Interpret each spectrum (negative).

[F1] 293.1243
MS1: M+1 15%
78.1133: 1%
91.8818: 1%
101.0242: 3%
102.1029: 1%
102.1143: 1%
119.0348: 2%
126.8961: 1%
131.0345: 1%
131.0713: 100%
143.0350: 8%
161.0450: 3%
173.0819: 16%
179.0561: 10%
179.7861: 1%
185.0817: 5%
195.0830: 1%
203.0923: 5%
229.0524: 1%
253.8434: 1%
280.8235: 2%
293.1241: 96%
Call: Ion formula C12H21O8-; adduct and structure open. RT 2199 s. Energy setting: 35.

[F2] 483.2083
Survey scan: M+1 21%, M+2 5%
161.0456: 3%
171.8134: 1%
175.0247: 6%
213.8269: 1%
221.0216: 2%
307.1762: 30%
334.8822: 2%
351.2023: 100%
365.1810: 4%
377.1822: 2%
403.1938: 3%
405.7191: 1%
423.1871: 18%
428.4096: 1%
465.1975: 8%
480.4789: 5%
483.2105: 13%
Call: Ion formula C20H35O13-; adduct and structure open. RT 2202 s. Energy setting: 35.

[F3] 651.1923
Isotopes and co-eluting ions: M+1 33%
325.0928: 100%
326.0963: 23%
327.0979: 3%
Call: Ion formula C30H35O16-; adduct and structure open. RT 2229 s. Energy setting: 35.

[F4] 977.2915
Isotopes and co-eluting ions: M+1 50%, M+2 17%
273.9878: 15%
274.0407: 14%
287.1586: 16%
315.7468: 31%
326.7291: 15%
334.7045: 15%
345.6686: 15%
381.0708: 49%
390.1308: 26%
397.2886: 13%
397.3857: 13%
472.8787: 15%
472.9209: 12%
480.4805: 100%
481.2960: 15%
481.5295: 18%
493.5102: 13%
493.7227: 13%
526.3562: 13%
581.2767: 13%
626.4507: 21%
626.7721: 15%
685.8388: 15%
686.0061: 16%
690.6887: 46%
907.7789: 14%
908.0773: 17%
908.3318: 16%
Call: Unknown. RT 2232 s. Energy setting: 35.

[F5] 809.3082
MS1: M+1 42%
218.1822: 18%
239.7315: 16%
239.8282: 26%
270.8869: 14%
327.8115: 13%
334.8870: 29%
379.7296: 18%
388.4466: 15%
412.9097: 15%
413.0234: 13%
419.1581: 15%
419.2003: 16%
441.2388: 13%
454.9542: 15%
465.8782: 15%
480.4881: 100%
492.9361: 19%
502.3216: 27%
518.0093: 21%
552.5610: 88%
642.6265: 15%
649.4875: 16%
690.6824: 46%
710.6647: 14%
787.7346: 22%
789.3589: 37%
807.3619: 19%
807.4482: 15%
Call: No confident match or formula. RT 2240 s. Energy setting: 35.

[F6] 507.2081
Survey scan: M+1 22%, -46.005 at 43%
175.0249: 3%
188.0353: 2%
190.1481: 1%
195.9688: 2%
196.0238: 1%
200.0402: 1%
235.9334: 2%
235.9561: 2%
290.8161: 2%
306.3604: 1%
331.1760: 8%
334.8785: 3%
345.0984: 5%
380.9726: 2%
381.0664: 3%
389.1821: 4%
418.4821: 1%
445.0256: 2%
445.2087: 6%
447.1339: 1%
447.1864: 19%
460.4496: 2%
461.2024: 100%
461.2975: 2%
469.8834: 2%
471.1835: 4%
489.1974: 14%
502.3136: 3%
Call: Ion formula C22H35O13-; adduct and structure open. RT 2252 s. Energy setting: 35.

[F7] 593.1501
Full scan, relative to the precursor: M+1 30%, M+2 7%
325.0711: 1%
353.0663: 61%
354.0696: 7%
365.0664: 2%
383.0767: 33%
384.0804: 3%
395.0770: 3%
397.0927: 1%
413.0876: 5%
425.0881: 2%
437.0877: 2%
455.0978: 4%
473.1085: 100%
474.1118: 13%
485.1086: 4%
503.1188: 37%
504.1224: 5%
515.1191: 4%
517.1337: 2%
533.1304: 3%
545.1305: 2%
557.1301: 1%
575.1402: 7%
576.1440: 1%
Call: Level 3: C27H30O15 | [M-H]- | Vicenin 2 or isomer | O=c1cc(-c2ccc(O)cc2)oc2c(C3OC(CO)C(O)C(O)C3O)c(O)c(C3OC(CO)C(O)C(O)C3O)c(O)c12. RT 2259 s. Energy setting: 35.

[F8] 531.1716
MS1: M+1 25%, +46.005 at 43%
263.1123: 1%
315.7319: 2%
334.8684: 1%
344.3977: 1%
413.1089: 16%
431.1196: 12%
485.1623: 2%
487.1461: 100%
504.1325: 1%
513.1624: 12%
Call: Ion C23H31O14-; neutral C23H32O14, RDBE 8; structure open. RT 2265 s. Energy setting: 35.

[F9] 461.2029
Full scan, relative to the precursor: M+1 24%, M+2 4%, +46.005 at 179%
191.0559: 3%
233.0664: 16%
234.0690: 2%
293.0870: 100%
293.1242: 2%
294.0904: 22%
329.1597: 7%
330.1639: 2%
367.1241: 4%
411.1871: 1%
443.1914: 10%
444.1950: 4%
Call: Ion formula C21H33O11-; adduct and structure open. RT 2273 s. Energy setting: 35.

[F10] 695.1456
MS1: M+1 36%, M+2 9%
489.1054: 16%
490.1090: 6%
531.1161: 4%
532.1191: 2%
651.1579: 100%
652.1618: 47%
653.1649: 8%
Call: C30H31O19-; most likely C30H32O19 as [M-H]-. No structure assigned. RT 2308 s. Energy setting: 35.

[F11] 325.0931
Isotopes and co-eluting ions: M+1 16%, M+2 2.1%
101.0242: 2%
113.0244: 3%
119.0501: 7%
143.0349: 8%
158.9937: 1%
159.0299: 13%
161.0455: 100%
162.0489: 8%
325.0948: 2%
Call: Level 4: C15H18O8 | [M-H]-. RT 2319 s. Energy setting: 35.

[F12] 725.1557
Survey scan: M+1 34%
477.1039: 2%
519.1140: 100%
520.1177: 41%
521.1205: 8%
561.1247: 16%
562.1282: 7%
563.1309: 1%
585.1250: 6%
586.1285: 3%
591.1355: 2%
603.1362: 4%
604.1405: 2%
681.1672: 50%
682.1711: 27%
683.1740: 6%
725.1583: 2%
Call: C31H33O20-; most likely C31H34O20 as [M-H]-. No structure assigned. RT 2334 s. Energy setting: 35.

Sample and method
Listed for the study as a whole: Petroselinum crispum, blank sample
MS platform: LTQ-FT (Thermo Fisher Scientific)
Sample metadata: cultivar: Paramount; organism: Petroselinum crispum; treatment: greenhouse grown; tissue: shoot
Project: LC-MS analysis of parsley
